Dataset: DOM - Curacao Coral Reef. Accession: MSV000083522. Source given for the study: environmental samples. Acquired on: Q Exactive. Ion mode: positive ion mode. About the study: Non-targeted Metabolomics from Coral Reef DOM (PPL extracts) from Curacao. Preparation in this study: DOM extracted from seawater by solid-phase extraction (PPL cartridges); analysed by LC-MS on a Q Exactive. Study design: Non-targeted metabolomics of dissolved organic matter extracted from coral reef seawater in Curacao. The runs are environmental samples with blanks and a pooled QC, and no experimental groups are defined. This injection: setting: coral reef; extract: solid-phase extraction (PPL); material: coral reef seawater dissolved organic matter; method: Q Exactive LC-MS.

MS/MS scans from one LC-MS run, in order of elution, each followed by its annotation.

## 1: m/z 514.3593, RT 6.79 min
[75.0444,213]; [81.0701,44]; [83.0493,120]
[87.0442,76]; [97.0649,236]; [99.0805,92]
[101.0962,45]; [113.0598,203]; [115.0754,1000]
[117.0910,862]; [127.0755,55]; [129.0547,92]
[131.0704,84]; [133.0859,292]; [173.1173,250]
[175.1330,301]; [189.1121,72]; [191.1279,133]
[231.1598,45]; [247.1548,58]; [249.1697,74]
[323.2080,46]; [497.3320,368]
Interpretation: C24H52NO10+; most likely C24H48O10 as [M+NH4]+. No structure assigned. Confidence 0.92.
Peak formulas, by exact mass: m/z 497.3320 C24H49O10+ (NH3 lost); m/z 323.2080 C15H31O7+ (C9H21NO3 lost); m/z 249.1697 C12H25O5+; m/z 247.1548 C12H23O5+; m/z 231.1598 C12H23O4+; m/z 191.1279 C9H19O4+; m/z 189.1121 C9H17O4+; m/z 175.1330 C9H19O3+; m/z 173.1173 C9H17O3+; m/z 133.0859 C6H13O3+; m/z 131.0704 C6H11O3+; m/z 129.0547 C6H9O3+; m/z 127.0755 C7H11O2+; m/z 117.0910 C6H13O2+; m/z 115.0754 C6H11O2+; m/z 113.0598 C6H9O2+; m/z 101.0962 C6H13O+; m/z 99.0805 C6H11O+; m/z 97.0649 C6H9O+; m/z 87.0442 C4H7O2+; m/z 83.0493 C5H7O+; m/z 81.0701 C6H9+; m/z 75.0444 C3H7O2+

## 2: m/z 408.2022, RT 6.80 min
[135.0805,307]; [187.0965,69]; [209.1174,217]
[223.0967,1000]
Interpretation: Ion formula C21H30NO7+; adduct and structure open. Class: Benzene and substituted derivatives. Confidence 1.00.
Peak formulas, by exact mass: m/z 223.0967 C12H15O4+ (C9H15NO3 lost); m/z 209.1174 C12H17O3+ (C9H13NO4 lost); m/z 187.0965 C9H15O4+; m/z 135.0805 C9H11O+

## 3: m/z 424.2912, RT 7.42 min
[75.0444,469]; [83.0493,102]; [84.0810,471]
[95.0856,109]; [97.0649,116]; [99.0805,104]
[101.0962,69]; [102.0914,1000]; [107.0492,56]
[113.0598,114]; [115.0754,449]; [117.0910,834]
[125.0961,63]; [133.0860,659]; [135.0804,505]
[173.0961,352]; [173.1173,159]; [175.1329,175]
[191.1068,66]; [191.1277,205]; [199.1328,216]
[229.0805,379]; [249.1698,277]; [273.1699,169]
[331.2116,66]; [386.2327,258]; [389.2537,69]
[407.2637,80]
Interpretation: Ion formula C20H42NO8+; adduct and structure open. Confidence 0.91.
Peak formulas, by exact mass: m/z 407.2637 C20H39O8+ (NH3 lost); m/z 389.2537 C20H37O7+ (H2O + NH3 lost); m/z 331.2116 C17H31O6+ (C3H11NO2 lost); m/z 249.1698 C12H25O5+ (C8H17NO3 lost); m/z 199.1328 C11H19O3+; m/z 191.1277 C9H19O4+; m/z 191.1068 C12H15O2+; m/z 175.1329 C9H19O3+; m/z 173.1173 C9H17O3+; m/z 173.0961 C12H13O+; m/z 135.0804 C9H11O+; m/z 133.0860 C6H13O3+; m/z 125.0961 C8H13O+; m/z 117.0910 C6H13O2+; m/z 115.0754 C6H11O2+; m/z 113.0598 C6H9O2+; m/z 107.0492 C7H7O+; m/z 101.0962 C6H13O+; m/z 99.0805 C6H11O+; m/z 97.0649 C6H9O+; m/z 95.0856 C7H11+; m/z 83.0493 C5H7O+; m/z 75.0444 C3H7O2+

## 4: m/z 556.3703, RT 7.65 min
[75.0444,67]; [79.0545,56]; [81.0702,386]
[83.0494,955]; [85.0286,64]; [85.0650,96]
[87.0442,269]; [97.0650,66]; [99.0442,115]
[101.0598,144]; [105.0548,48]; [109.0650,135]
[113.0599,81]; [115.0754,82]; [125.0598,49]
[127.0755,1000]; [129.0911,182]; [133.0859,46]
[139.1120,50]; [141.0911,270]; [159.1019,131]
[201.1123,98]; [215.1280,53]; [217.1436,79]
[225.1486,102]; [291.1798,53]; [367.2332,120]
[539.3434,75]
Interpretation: C26H54NO11+; most likely C26H50O11 as [M+NH4]+. No structure assigned. Confidence 0.96.
Peak formulas, by exact mass: m/z 539.3434 C26H51O11+ (NH3 lost); m/z 367.2332 C17H35O8+ (C9H19NO3 lost); m/z 291.1798 C14H27O6+; m/z 225.1486 C13H21O3+; m/z 217.1436 C11H21O4+; m/z 215.1280 C11H19O4+; m/z 201.1123 C10H17O4+; m/z 159.1019 C8H15O3+; m/z 141.0911 C8H13O2+; m/z 139.1120 C9H15O+; m/z 133.0859 C6H13O3+; m/z 129.0911 C7H13O2+; m/z 127.0755 C7H11O2+; m/z 125.0598 C7H9O2+; m/z 115.0754 C6H11O2+; m/z 113.0599 C6H9O2+; m/z 109.0650 C7H9O+; m/z 105.0548 C4H9O3+; m/z 101.0598 C5H9O2+; m/z 99.0442 C5H7O2+; m/z 97.0650 C6H9O+; m/z 87.0442 C4H7O2+; m/z 85.0650 C5H9O+; m/z 85.0286 C4H5O2+; m/z 83.0494 C5H7O+; m/z 81.0702 C6H9+; m/z 79.0545 C6H7+; m/z 75.0444 C3H7O2+

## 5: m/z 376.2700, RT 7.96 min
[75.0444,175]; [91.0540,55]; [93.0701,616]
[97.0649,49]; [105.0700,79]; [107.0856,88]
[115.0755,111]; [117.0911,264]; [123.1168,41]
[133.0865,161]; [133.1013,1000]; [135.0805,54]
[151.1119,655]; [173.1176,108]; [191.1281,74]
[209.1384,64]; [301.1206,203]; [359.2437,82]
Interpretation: C19H38NO6+; most likely C19H34O6 as [M+NH4]+. No structure assigned. Confidence 0.99.
Peak formulas, by exact mass: m/z 359.2437 C19H35O6+ (NH3 lost); m/z 209.1384 C9H21O5+ (C10H17NO lost); m/z 191.1281 C9H19O4+ (C10H19NO2 lost); m/z 173.1176 C9H17O3+; m/z 151.1119 C10H15O+; m/z 135.0805 C9H11O+; m/z 133.1013 C10H13+; m/z 133.0865 C6H13O3+; m/z 123.1168 C9H15+; m/z 117.0911 C6H13O2+; m/z 115.0755 C6H11O2+; m/z 107.0856 C8H11+; m/z 105.0700 C8H9+; m/z 97.0649 C6H9O+; m/z 93.0701 C7H9+; m/z 91.0540 C7H7+; m/z 75.0444 C3H7O2+

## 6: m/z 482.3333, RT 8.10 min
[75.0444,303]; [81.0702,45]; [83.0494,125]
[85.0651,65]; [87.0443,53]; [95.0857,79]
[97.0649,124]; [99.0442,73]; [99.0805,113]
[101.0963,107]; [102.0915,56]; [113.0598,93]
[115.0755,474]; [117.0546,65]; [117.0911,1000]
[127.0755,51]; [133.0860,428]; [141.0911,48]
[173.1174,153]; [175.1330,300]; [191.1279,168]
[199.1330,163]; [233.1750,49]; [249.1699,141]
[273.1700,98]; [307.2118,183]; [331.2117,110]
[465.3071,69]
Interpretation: C23H48NO9+; most likely C23H44O9 as [M+NH4]+. No structure assigned. Confidence 0.98.
Peak formulas, by exact mass: m/z 465.3071 C23H45O9+ (NH3 lost); m/z 307.2118 C15H31O6+ (C8H17NO3 lost); m/z 249.1699 C12H25O5+; m/z 233.1750 C12H25O4+; m/z 199.1330 C11H19O3+; m/z 191.1279 C9H19O4+; m/z 175.1330 C9H19O3+; m/z 173.1174 C9H17O3+; m/z 141.0911 C8H13O2+; m/z 133.0860 C6H13O3+; m/z 127.0755 C7H11O2+; m/z 117.0911 C6H13O2+; m/z 117.0546 C5H9O3+; m/z 115.0755 C6H11O2+; m/z 113.0598 C6H9O2+; m/z 101.0963 C6H13O+; m/z 99.0805 C6H11O+; m/z 99.0442 C5H7O2+; m/z 97.0649 C6H9O+; m/z 95.0857 C7H11+; m/z 87.0443 C4H7O2+; m/z 85.0651 C5H9O+; m/z 83.0494 C5H7O+; m/z 81.0702 C6H9+; m/z 75.0444 C3H7O2+

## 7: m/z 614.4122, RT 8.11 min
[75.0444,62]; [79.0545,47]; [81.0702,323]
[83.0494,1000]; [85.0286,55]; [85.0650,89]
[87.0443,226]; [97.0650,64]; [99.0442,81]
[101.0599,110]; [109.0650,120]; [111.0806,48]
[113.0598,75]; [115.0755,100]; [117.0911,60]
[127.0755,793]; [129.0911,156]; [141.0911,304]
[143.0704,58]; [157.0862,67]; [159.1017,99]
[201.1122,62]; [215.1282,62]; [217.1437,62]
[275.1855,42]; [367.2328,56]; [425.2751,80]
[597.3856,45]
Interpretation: C29H60NO12+; most likely C29H56O12 as [M+NH4]+. No structure assigned. Confidence 0.98.
Peak formulas, by exact mass: m/z 597.3856 C29H57O12+ (NH3 lost); m/z 425.2751 C20H41O9+ (C9H19NO3 lost); m/z 367.2328 C17H35O8+; m/z 275.1855 C14H27O5+; m/z 217.1437 C11H21O4+; m/z 215.1282 C11H19O4+; m/z 201.1122 C10H17O4+; m/z 159.1017 C8H15O3+; m/z 157.0862 C8H13O3+; m/z 143.0704 C7H11O3+; m/z 141.0911 C8H13O2+; m/z 129.0911 C7H13O2+; m/z 127.0755 C7H11O2+; m/z 117.0911 C6H13O2+; m/z 115.0755 C6H11O2+; m/z 113.0598 C6H9O2+; m/z 111.0806 C7H11O+; m/z 109.0650 C7H9O+; m/z 101.0599 C5H9O2+; m/z 99.0442 C5H7O2+; m/z 97.0650 C6H9O+; m/z 87.0443 C4H7O2+; m/z 85.0650 C5H9O+; m/z 85.0286 C4H5O2+; m/z 83.0494 C5H7O+; m/z 81.0702 C6H9+; m/z 79.0545 C6H7+; m/z 75.0444 C3H7O2+

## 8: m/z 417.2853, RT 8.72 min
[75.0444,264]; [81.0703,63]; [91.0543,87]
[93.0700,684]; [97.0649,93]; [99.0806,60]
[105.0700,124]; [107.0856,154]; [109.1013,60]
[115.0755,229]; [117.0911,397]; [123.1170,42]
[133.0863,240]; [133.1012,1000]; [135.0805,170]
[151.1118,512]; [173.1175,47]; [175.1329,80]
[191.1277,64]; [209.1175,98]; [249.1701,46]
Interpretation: Ion formula C22H41O7+; adduct and structure open. Confidence 0.95.
Peak formulas, by exact mass: m/z 249.1701 C12H25O5+ (C10H16O2 lost); m/z 209.1175 C12H17O3+; m/z 191.1277 C9H19O4+; m/z 175.1329 C9H19O3+; m/z 173.1175 C9H17O3+; m/z 151.1118 C10H15O+; m/z 135.0805 C9H11O+; m/z 133.1012 C10H13+; m/z 133.0863 C6H13O3+; m/z 123.1170 C9H15+; m/z 117.0911 C6H13O2+; m/z 115.0755 C6H11O2+; m/z 109.1013 C8H13+; m/z 107.0856 C8H11+; m/z 105.0700 C8H9+; m/z 99.0806 C6H11O+; m/z 97.0649 C6H9O+; m/z 93.0700 C7H9+; m/z 91.0543 C7H7+; m/z 81.0703 C6H9+; m/z 75.0444 C3H7O2+

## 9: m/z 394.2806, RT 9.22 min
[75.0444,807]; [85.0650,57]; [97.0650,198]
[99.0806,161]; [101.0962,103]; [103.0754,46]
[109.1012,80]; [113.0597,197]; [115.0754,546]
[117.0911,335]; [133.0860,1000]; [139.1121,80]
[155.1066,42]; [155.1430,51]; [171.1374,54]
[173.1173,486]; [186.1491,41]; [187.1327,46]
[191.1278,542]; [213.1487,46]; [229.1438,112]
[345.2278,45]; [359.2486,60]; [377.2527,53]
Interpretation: C19H40NO7+; most likely C19H36O7 as [M+NH4]+. No structure assigned. Confidence 0.95.
Peak formulas, by exact mass: m/z 377.2527 C19H37O7+ (NH3 lost); m/z 345.2278 C18H33O6+ (CH7NO lost); m/z 213.1487 C12H21O3+ (C7H19NO4 lost); m/z 191.1278 C9H19O4+; m/z 187.1327 C10H19O3+; m/z 186.1491 C10H20NO2+; m/z 173.1173 C9H17O3+; m/z 171.1374 C10H19O2+; m/z 155.1430 C10H19O+; m/z 155.1066 C9H15O2+; m/z 139.1121 C9H15O+; m/z 133.0860 C6H13O3+; m/z 117.0911 C6H13O2+; m/z 115.0754 C6H11O2+; m/z 113.0597 C6H9O2+; m/z 109.1012 C8H13+; m/z 103.0754 C5H11O2+; m/z 101.0962 C6H13O+; m/z 99.0806 C6H11O+; m/z 97.0650 C6H9O+; m/z 85.0650 C5H9O+; m/z 75.0444 C3H7O2+

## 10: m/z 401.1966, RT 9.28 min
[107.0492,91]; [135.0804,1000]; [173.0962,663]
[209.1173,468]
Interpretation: Ion formula probably C23H29O6+. Class: Benzene and substituted derivatives. Confidence 0.79.
Peak formulas, by exact mass: m/z 209.1173 C12H17O3+ (C11H12O3 lost); m/z 173.0962 C12H13O+; m/z 135.0804 C9H11O+; m/z 107.0492 C7H7O+

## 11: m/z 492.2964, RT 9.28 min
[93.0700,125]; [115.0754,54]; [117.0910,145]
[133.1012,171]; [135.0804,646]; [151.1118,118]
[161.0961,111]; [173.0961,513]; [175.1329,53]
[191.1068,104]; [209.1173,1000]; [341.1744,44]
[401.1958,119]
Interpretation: C27H42NO7+; most likely C27H38O7 as [M+NH4]+. No structure assigned. Class: Benzene and substituted derivatives. Confidence 0.98.
Peak formulas, by exact mass: m/z 209.1173 C12H17O3+; m/z 191.1068 C12H15O2+; m/z 175.1329 C9H19O3+; m/z 173.0961 C12H13O+; m/z 161.0961 C11H13O+; m/z 151.1118 C10H15O+; m/z 135.0804 C9H11O+; m/z 133.1012 C10H13+; m/z 117.0910 C6H13O2+; m/z 115.0754 C6H11O2+; m/z 93.0700 C7H9+

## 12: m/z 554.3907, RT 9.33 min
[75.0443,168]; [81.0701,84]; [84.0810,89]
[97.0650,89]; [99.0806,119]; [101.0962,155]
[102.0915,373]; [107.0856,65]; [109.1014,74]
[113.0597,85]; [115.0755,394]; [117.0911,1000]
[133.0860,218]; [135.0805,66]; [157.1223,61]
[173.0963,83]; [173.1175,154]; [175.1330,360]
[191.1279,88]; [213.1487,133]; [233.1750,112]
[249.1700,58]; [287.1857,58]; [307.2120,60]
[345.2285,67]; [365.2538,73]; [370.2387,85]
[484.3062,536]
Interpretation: Ion formula C27H56NO10+; adduct and structure open. Confidence 0.91.
Peak formulas, by exact mass: m/z 365.2538 C18H37O7+ (C9H19NO3 lost); m/z 307.2120 C15H31O6+; m/z 287.1857 C15H27O5+; m/z 249.1700 C12H25O5+; m/z 233.1750 C12H25O4+; m/z 213.1487 C12H21O3+; m/z 191.1279 C9H19O4+; m/z 175.1330 C9H19O3+; m/z 173.1175 C9H17O3+; m/z 173.0963 C12H13O+; m/z 157.1223 C9H17O2+; m/z 135.0805 C9H11O+; m/z 133.0860 C6H13O3+; m/z 117.0911 C6H13O2+; m/z 115.0755 C6H11O2+; m/z 113.0597 C6H9O2+; m/z 109.1014 C8H13+; m/z 107.0856 C8H11+; m/z 101.0962 C6H13O+; m/z 99.0806 C6H11O+; m/z 97.0650 C6H9O+; m/z 81.0701 C6H9+; m/z 75.0443 C3H7O2+

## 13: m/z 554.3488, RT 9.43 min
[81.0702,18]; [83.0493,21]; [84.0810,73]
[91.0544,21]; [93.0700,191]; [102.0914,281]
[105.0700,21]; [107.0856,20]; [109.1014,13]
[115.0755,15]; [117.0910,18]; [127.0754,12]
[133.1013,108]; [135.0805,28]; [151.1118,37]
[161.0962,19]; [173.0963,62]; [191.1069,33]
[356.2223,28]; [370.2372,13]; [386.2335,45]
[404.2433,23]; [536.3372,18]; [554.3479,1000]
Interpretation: C33H48NO6+; most likely C33H47NO6 as [M+H]+. No structure assigned. Confidence 0.87.
Peak formulas, by exact mass: m/z 554.3479 C33H48NO6+ (precursor); m/z 536.3372 C33H46NO5+ (H2O lost); m/z 404.2433 C23H34NO5+ (C10H14O lost); m/z 386.2335 C23H32NO4+ (C10H16O2 lost); m/z 370.2372 C23H32NO3+ (C10H16O3 lost); m/z 356.2223 C22H30NO3+ (C11H18O3 lost); m/z 191.1069 C12H15O2+; m/z 173.0963 C12H13O+; m/z 161.0962 C11H13O+; m/z 151.1118 C10H15O+; m/z 135.0805 C9H11O+; m/z 133.1013 C10H13+; m/z 127.0754 C7H11O2+; m/z 117.0910 C6H13O2+; m/z 115.0755 C6H11O2+; m/z 109.1014 C8H13+; m/z 107.0856 C8H11+; m/z 105.0700 C8H9+; m/z 102.0914 C5H12NO+; m/z 93.0700 C7H9+; m/z 91.0544 C7H7+; m/z 84.0810 C5H10N+; m/z 83.0493 C5H7O+; m/z 81.0702 C6H9+

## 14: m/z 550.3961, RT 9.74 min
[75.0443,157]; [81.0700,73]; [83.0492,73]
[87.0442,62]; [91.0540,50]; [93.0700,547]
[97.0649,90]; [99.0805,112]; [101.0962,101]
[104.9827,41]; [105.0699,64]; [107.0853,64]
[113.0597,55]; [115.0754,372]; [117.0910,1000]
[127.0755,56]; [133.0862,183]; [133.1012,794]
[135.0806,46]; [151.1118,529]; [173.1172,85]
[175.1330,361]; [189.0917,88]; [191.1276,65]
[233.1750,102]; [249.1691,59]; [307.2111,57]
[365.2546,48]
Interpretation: C28H56NO9+; most likely C28H52O9 as [M+NH4]+. No structure assigned. Confidence 0.92.
Peak formulas, by exact mass: m/z 365.2546 C18H37O7+ (C10H19NO2 lost); m/z 307.2111 C15H31O6+; m/z 249.1691 C12H25O5+; m/z 233.1750 C12H25O4+; m/z 191.1276 C9H19O4+; m/z 189.0917 C12H13O2+; m/z 175.1330 C9H19O3+; m/z 173.1172 C9H17O3+; m/z 151.1118 C10H15O+; m/z 135.0806 C9H11O+; m/z 133.1012 C10H13+; m/z 133.0862 C6H13O3+; m/z 127.0755 C7H11O2+; m/z 117.0910 C6H13O2+; m/z 115.0754 C6H11O2+; m/z 113.0597 C6H9O2+; m/z 107.0853 C8H11+; m/z 105.0699 C8H9+; m/z 104.9827 C2HO5+; m/z 101.0962 C6H13O+; m/z 99.0805 C6H11O+; m/z 97.0649 C6H9O+; m/z 93.0700 C7H9+; m/z 91.0540 C7H7+; m/z 87.0442 C4H7O2+; m/z 83.0492 C5H7O+; m/z 81.0700 C6H9+; m/z 75.0443 C3H7O2+

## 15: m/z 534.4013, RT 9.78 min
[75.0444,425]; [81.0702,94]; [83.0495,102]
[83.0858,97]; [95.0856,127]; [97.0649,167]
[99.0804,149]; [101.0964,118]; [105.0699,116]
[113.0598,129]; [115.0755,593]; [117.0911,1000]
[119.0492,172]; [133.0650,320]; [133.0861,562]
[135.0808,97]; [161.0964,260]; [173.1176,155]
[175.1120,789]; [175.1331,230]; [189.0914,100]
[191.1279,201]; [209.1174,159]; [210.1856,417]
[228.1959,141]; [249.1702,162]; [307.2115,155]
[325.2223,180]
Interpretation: Ion formula C28H56NO8+; adduct and structure open. Confidence 0.95.
Peak formulas, by exact mass: m/z 325.2223 C15H33O7+; m/z 307.2115 C15H31O6+; m/z 249.1702 C12H25O5+; m/z 228.1959 C13H26NO2+; m/z 210.1856 C13H24NO+; m/z 209.1174 C12H17O3+; m/z 191.1279 C9H19O4+; m/z 189.0914 C12H13O2+; m/z 175.1331 C9H19O3+; m/z 175.1120 C12H15O+; m/z 173.1176 C9H17O3+; m/z 161.0964 C11H13O+; m/z 135.0808 C9H11O+; m/z 133.0650 C9H9O+; m/z 119.0492 C8H7O+; m/z 117.0911 C6H13O2+; m/z 115.0755 C6H11O2+; m/z 113.0598 C6H9O2+; m/z 105.0699 C8H9+; m/z 101.0964 C6H13O+; m/z 99.0804 C6H11O+; m/z 97.0649 C6H9O+; m/z 95.0856 C7H11+; m/z 83.0858 C6H11+; m/z 83.0495 C5H7O+; m/z 81.0702 C6H9+; m/z 75.0444 C3H7O2+

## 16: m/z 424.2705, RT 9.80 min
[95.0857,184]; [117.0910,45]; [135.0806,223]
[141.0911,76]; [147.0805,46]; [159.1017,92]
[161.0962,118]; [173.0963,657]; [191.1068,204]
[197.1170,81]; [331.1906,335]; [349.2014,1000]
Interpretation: C23H38NO6+; most likely C23H34O6 as [M+NH4]+. No structure assigned. Confidence 0.97.
Peak formulas, by exact mass: m/z 349.2014 C20H29O5+ (C3H9NO lost); m/z 331.1906 C20H27O4+ (C3H11NO2 lost); m/z 197.1170 C11H17O3+; m/z 191.1068 C12H15O2+; m/z 173.0963 C12H13O+; m/z 161.0962 C11H13O+; m/z 159.1017 C8H15O3+; m/z 147.0805 C10H11O+; m/z 141.0911 C8H13O2+; m/z 135.0806 C9H11O+; m/z 117.0910 C6H13O2+; m/z 95.0857 C7H11+

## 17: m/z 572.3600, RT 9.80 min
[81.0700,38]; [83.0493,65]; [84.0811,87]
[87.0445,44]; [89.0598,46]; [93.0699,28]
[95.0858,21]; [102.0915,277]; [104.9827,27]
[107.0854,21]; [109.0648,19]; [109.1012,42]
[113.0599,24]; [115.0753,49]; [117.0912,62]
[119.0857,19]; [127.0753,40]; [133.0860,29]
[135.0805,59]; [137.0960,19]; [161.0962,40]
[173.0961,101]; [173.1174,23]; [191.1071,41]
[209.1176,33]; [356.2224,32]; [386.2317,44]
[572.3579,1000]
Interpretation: Ion formula probably C33H50NO7+. Confidence 0.72.
Peak formulas, by exact mass: m/z 572.3579 C33H50NO7+ (precursor); m/z 386.2317 C23H32NO4+ (C10H18O3 lost); m/z 356.2224 C22H30NO3+; m/z 209.1176 C12H17O3+; m/z 191.1071 C12H15O2+; m/z 173.1174 C9H17O3+; m/z 173.0961 C12H13O+; m/z 161.0962 C11H13O+; m/z 137.0960 C9H13O+; m/z 135.0805 C9H11O+; m/z 127.0753 C7H11O2+; m/z 119.0857 C9H11+; m/z 117.0912 C6H13O2+; m/z 115.0753 C6H11O2+; m/z 113.0599 C6H9O2+; m/z 109.1012 C8H13+; m/z 109.0648 C7H9O+; m/z 107.0854 C8H11+; m/z 104.9827 C2HO5+; m/z 102.0915 C5H12NO+; m/z 95.0858 C7H11+; m/z 93.0699 C7H9+; m/z 87.0445 C4H7O2+; m/z 84.0811 C5H10N+; m/z 83.0493 C5H7O+; m/z 81.0700 C6H9+

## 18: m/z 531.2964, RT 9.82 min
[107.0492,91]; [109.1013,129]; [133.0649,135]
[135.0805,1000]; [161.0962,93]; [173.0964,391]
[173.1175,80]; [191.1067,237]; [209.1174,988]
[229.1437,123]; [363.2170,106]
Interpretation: Ion formula C30H43O8+; adduct and structure open. Class: Benzene and substituted derivatives. Confidence 0.99.
Peak formulas, by exact mass: m/z 363.2170 C21H31O5+ (C9H12O3 lost); m/z 229.1437 C12H21O4+; m/z 209.1174 C12H17O3+; m/z 191.1067 C12H15O2+; m/z 173.1175 C9H17O3+; m/z 173.0964 C12H13O+; m/z 161.0962 C11H13O+; m/z 135.0805 C9H11O+; m/z 133.0649 C9H9O+; m/z 109.1013 C8H13+; m/z 107.0492 C7H7O+

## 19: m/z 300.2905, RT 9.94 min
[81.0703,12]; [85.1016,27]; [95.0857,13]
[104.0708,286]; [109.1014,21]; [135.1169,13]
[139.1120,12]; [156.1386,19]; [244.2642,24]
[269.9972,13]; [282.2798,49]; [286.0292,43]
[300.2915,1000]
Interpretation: C18H38NO2+; most likely C18H37NO2 as [M+H]+. No structure assigned. Confidence 0.72.
Peak formulas, by exact mass: m/z 300.2915 C18H38NO2+ (precursor); m/z 282.2798 C18H36NO+ (H2O lost); m/z 244.2642 C15H34NO+ (C3H4O lost); m/z 156.1386 C9H18NO+ (C9H20O lost); m/z 139.1120 C9H15O+ (C9H23NO lost); m/z 135.1169 C10H15+ (C8H23NO2 lost); m/z 109.1014 C8H13+ (C10H25NO2 lost); m/z 104.0708 C4H10NO2+ (C14H28 lost); m/z 95.0857 C7H11+; m/z 85.1016 C6H13+; m/z 81.0703 C6H9+

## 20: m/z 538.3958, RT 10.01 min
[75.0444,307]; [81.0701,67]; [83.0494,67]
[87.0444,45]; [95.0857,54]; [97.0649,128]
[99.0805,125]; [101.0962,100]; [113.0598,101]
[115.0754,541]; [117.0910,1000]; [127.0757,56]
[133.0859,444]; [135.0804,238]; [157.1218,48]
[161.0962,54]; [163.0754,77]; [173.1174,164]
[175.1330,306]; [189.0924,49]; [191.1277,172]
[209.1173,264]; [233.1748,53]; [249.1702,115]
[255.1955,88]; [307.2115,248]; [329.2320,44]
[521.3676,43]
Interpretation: C27H56NO9+; most likely C27H52O9 as [M+NH4]+. No structure assigned. Confidence 0.91.
Peak formulas, by exact mass: m/z 521.3676 C27H53O9+ (NH3 lost); m/z 307.2115 C15H31O6+; m/z 255.1955 C15H27O3+; m/z 249.1702 C12H25O5+; m/z 233.1748 C12H25O4+; m/z 209.1173 C12H17O3+; m/z 191.1277 C9H19O4+; m/z 175.1330 C9H19O3+; m/z 173.1174 C9H17O3+; m/z 163.0754 C10H11O2+; m/z 161.0962 C11H13O+; m/z 157.1218 C9H17O2+; m/z 135.0804 C9H11O+; m/z 133.0859 C6H13O3+; m/z 127.0757 C7H11O2+; m/z 117.0910 C6H13O2+; m/z 115.0754 C6H11O2+; m/z 113.0598 C6H9O2+; m/z 101.0962 C6H13O+; m/z 99.0805 C6H11O+; m/z 97.0649 C6H9O+; m/z 95.0857 C7H11+; m/z 87.0444 C4H7O2+; m/z 83.0494 C5H7O+; m/z 81.0701 C6H9+; m/z 75.0444 C3H7O2+
